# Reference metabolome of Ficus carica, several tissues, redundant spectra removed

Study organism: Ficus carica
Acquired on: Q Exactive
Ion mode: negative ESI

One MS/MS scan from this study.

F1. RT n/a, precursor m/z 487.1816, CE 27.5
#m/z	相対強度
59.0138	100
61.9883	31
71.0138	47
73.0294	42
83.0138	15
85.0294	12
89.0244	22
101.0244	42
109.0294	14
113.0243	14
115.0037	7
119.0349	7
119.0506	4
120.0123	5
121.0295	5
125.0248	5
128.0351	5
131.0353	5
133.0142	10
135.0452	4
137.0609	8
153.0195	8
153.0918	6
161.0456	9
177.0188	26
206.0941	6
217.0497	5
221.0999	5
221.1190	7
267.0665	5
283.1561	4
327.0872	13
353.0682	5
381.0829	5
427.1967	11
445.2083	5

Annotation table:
F1 (487.1816): The ion is C22H31O12-. Estimated probability 0.91.
Peaks:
59.0138 = C2H3O2-
71.0138 = C3H3O2-
73.0294 = C3H5O2-
83.0138 = C4H3O2-
85.0294 = C4H5O2-
89.0244 = C3H5O3-
101.0244 = C4H5O3-
109.0294 = C6H5O2-
113.0243 = C5H5O3-
115.0037 = C4H3O4-
119.0349 = C4H7O4-
119.0506 = C8H7O-
121.0295 = C7H5O2-
125.0248 = C6H5O3-
131.0353 = C5H7O4-
133.0142 = C4H5O5-
135.0452 = C8H7O2-
137.0609 = C8H9O2-
153.0195 = C7H5O4-
153.0918 = C9H13O2-
161.0456 = C6H9O5-
177.0188 = C9H5O4-
221.1190 = C13H17O3-
267.0665 = C16H11O4-
283.1561 = C15H23O5-
